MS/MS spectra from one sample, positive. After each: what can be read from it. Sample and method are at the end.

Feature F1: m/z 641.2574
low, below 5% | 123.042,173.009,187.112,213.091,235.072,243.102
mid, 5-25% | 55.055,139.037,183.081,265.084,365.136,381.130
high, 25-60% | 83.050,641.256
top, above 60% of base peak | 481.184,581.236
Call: C32H42NaO12+; most likely C32H42O12 as [M+Na]+. No structure assigned. RT 480 s.
Structure candidates for C32H42O12 [M+Na]+, most likely first: CC=C(C)C(=O)OC1C(C)=C2C(C1OC(=O)C=C(C)C)C(C)(OC(C)=O)CC(OC(=O)C(C)=CC)C1(O)C2OC(=O)C1(C)O: 0.12 | CC=C(C)C(=O)OC1C(C)=C2C(C1OC(=O)C(C)=CC)C(C)(OC(C)=O)CC(OC(=O)C=C(C)C)C1(O)C2OC(=O)C1(C)O: 0.05 | something else: 0.83
Peaks: 641.256 C32H42NaO12+ precursor | 581.236 C30H38NaO10+ (C2H4O2 lost) | 481.184 C25H30NaO8+ (C7H12O4 lost) | 381.130 C20H22NaO6+ | 365.136 C20H22NaO5+ | 265.084 C15H14NaO3+ | 183.081 C13H11O+ | 139.037 C5H8NaO3+ | 83.050 C5H7O+ | 55.055 C4H7+

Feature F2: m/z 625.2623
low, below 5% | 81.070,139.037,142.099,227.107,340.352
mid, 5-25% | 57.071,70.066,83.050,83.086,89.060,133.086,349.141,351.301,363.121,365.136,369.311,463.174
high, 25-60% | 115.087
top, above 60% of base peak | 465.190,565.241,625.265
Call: C32H42NaO11+; most likely C32H42O11 as [M+Na]+. No structure assigned. RT 490 s.
Peaks: 625.265 C32H42NaO11+ precursor | 565.241 C30H38NaO9+ (C2H4O2 lost) | 463.174 C25H28NaO7+ (C7H14O4 lost) | 365.136 C20H22NaO5+ | 363.121 C20H20NaO5+ | 349.141 C20H22NaO4+ | 227.107 C15H15O2+ | 139.037 C5H8NaO3+ | 133.086 C6H13O3+ | 89.060 C4H9O2+ | 83.086 C6H11+ | 83.050 C5H7O+ | 57.071 C4H9+

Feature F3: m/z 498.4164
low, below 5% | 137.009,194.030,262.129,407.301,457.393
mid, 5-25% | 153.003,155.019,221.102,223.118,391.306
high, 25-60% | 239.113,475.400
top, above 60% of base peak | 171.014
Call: Unassigned. RT 496 s.

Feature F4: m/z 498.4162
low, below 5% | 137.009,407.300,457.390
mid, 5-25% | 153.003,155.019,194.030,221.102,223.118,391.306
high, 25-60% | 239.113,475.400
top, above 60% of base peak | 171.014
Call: Unknown. RT 484 s.

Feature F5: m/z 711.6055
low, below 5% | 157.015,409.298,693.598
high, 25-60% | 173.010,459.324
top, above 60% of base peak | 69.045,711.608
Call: Unassigned. RT 492 s.

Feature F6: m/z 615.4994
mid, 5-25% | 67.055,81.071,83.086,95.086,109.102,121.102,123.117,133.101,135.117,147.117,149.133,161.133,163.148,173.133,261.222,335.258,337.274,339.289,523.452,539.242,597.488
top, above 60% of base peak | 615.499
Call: Composition C39H67O5+; not identified further. Likely class: Glycerolipids. RT 492 s.
Peaks: 615.499 C39H67O5+ precursor | 597.488 C39H65O4+ (H2O lost) | 523.452 C36H59O2+ (C3H8O3 lost) | 339.289 C21H39O3+ | 337.274 C21H37O3+ | 335.258 C21H35O3+ | 261.222 C18H29O+ | 173.133 C13H17+ | 163.148 C12H19+ | 161.133 C12H17+ | 149.133 C11H17+ | 147.117 C11H15+ | 135.117 C10H15+ | 133.101 C10H13+ | 123.117 C9H15+ | 121.102 C9H13+ | 109.102 C8H13+ | 95.086 C7H11+ | 83.086 C6H11+ | 81.071 C6H9+ | 67.055 C5H7+

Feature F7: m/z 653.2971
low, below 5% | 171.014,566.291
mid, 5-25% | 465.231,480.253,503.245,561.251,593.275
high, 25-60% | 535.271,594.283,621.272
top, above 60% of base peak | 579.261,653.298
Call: C37H41N4O7+; most likely C37H40N4O7 as [M+H]+. No structure assigned. Likely class: Tetrapyrroles and derivatives. RT 478 s.
Structure candidates for C37H40N4O7 [M+H]+, most likely first: C=Cc1c(C)c2cc3nc(c4c5nc(cc6[nH]c(cc1[nH]2)c(C)c6CC)C(C)=C5C(=O)OC4(OC)C(=O)OC)C(CCC(=O)OC)C3C: 0.30 | C=Cc1c2[nH]c(c1C)C=C1N=C(C(=C(O)C(=O)OC)C3=NC(=CC4=NC(=C2)C(C)=C4CC)C(C)=C3C(=O)OC)C(CCC(=O)OC)C1C: 0.24 | CCC1=C(C=O)c2cc3[nH]c(cc4nc(c5c6[nH]c(cc1n2)c(C)c6C(=O)C5(OC)C(=O)OC)C(CCC(=O)OC)C4C)c(C)c3CC (in silico): 0.03 | something else: 0.43
Peaks: 653.298 C37H41N4O7+ precursor | 621.272 C36H37N4O6+ (CH4O lost) | 593.275 C35H37N4O5+ (C2H4O2 lost) | 579.261 C34H35N4O5+ (C3H6O2 lost) | 561.251 C34H33N4O4+ (C3H8O3 lost) | 480.253 C32H34NO3+ (C5H7N3O4 lost)

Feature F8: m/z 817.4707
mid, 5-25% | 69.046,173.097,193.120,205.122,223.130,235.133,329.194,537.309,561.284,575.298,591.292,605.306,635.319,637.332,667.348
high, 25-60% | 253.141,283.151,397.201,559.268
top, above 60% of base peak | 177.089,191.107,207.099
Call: No confident match or formula. RT 482 s.

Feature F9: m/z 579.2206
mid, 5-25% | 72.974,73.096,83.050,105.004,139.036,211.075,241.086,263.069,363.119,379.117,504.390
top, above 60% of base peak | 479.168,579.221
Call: C30H36NaO10+; most likely C30H36O10 as [M+Na]+. No structure assigned. RT 480 s.
Peaks: 579.221 C30H36NaO10+ precursor | 363.119 C20H20NaO5+ | 263.069 C15H12NaO3+ | 241.086 C15H13O3+ | 211.075 C14H11O2+ | 139.036 C5H8NaO3+ | 83.050 C5H7O+

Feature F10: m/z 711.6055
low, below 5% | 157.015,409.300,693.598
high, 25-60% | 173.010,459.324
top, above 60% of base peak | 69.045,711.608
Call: Unassigned. RT 495 s.

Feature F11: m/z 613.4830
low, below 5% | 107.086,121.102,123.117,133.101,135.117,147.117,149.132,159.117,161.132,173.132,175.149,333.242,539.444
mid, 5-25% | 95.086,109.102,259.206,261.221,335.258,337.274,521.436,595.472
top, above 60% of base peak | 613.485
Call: Composition C39H65O5+; not identified further. Likely class: Glycerolipids. RT 496 s.
Peaks: 613.485 C39H65O5+ precursor | 595.472 C39H63O4+ (H2O lost) | 539.444 C36H59O3+ (C3H6O2 lost) | 521.436 C36H57O2+ (C3H8O3 lost) | 337.274 C21H37O3+ | 335.258 C21H35O3+ | 333.242 C21H33O3+ | 261.221 C18H29O+ | 259.206 C18H27O+ | 175.149 C13H19+ | 173.132 C13H17+ | 161.132 C12H17+ | 159.117 C12H15+ | 149.132 C11H17+ | 147.117 C11H15+ | 135.117 C10H15+ | 133.101 C10H13+ | 123.117 C9H15+ | 121.102 C9H13+ | 109.102 C8H13+ | 107.086 C8H11+ | 95.086 C7H11+

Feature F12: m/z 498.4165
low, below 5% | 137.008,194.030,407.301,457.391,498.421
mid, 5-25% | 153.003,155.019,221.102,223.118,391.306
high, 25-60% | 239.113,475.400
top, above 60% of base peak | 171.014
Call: No annotation. RT 488 s.

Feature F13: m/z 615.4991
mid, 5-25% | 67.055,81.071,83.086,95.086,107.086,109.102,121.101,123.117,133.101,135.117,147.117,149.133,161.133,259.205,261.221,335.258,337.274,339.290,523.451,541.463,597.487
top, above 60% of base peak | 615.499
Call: Composition C39H67O5+; not identified further. Likely class: Glycerolipids. RT 494 s.
Peaks: 615.499 C39H67O5+ precursor | 597.487 C39H65O4+ (H2O lost) | 541.463 C36H61O3+ (C3H6O2 lost) | 523.451 C36H59O2+ (C3H8O3 lost) | 339.290 C21H39O3+ | 337.274 C21H37O3+ | 335.258 C21H35O3+ | 261.221 C18H29O+ | 259.205 C18H27O+ | 161.133 C12H17+ | 149.133 C11H17+ | 147.117 C11H15+ | 135.117 C10H15+ | 133.101 C10H13+ | 123.117 C9H15+ | 121.101 C9H13+ | 109.102 C8H13+ | 107.086 C8H11+ | 95.086 C7H11+ | 83.086 C6H11+ | 81.071 C6H9+ | 67.055 C5H7+

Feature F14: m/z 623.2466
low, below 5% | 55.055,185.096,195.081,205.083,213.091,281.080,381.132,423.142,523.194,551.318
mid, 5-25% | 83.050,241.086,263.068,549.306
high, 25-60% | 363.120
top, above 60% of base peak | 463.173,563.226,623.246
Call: C32H40NaO11+; most likely C32H40O11 as [M+Na]+. No structure assigned. Likely class: Carboxylic acids and derivatives. RT 487 s.
Peaks: 623.246 C32H40NaO11+ precursor | 563.226 C30H36NaO9+ (C2H4O2 lost) | 523.194 C27H32NaO9+ (C5H8O2 lost) | 463.173 C25H28NaO7+ (C7H12O4 lost) | 363.120 C20H20NaO5+ | 263.068 C15H12NaO3+ | 241.086 C15H13O3+ | 83.050 C5H7O+ | 55.055 C4H7+

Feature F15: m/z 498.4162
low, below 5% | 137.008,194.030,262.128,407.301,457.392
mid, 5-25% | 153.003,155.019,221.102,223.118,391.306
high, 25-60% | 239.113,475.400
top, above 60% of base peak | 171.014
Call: Unassigned. RT 487 s.

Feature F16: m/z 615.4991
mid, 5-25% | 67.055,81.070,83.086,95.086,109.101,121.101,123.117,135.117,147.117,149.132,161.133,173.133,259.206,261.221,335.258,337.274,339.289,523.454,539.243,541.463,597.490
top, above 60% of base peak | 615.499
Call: Composition C39H67O5+; not identified further. Likely class: Glycerolipids. RT 493 s.
Peaks: 615.499 C39H67O5+ precursor | 597.490 C39H65O4+ (H2O lost) | 541.463 C36H61O3+ (C3H6O2 lost) | 523.454 C36H59O2+ (C3H8O3 lost) | 339.289 C21H39O3+ | 337.274 C21H37O3+ | 335.258 C21H35O3+ | 261.221 C18H29O+ | 259.206 C18H27O+ | 173.133 C13H17+ | 161.133 C12H17+ | 149.132 C11H17+ | 147.117 C11H15+ | 135.117 C10H15+ | 123.117 C9H15+ | 121.101 C9H13+ | 109.101 C8H13+ | 95.086 C7H11+ | 83.086 C6H11+ | 81.070 C6H9+ | 67.055 C5H7+

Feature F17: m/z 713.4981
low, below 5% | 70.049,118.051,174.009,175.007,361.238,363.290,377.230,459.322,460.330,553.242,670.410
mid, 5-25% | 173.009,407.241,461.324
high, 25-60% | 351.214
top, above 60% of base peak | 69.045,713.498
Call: Not annotated. RT 485 s.

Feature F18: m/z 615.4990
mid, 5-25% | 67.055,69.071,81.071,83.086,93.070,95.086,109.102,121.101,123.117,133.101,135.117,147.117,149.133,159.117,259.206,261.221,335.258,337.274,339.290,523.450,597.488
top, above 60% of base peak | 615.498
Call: Composition C39H67O5+; not identified further. RT 495 s.
Peaks: 615.498 C39H67O5+ precursor | 597.488 C39H65O4+ (H2O lost) | 523.450 C36H59O2+ (C3H8O3 lost) | 339.290 C21H39O3+ | 337.274 C21H37O3+ | 335.258 C21H35O3+ | 261.221 C18H29O+ | 259.206 C18H27O+ | 159.117 C12H15+ | 149.133 C11H17+ | 147.117 C11H15+ | 135.117 C10H15+ | 133.101 C10H13+ | 123.117 C9H15+ | 121.101 C9H13+ | 109.102 C8H13+ | 95.086 C7H11+ | 93.070 C7H9+ | 83.086 C6H11+ | 81.071 C6H9+ | 69.071 C5H9+ | 67.055 C5H7+

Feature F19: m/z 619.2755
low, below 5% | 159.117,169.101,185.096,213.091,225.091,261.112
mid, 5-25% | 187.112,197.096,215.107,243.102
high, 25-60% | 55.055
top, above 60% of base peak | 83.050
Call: Composition C32H43O12+; not identified further. RT 480 s.
Peaks: 243.102 C15H15O3+ | 225.091 C15H13O2+ | 215.107 C14H15O2+ | 197.096 C14H13O+ | 187.112 C13H15O+ | 83.050 C5H7O+ | 55.055 C4H7+

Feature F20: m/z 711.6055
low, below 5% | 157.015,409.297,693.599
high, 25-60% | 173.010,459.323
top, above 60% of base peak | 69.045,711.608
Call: Unassigned. RT 496 s.

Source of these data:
Organism: Arnoglossum plantagineum
Acquired on: Orbitrap Fusion
Material: leaf
Setting: botanical garden, adult live plants
Study: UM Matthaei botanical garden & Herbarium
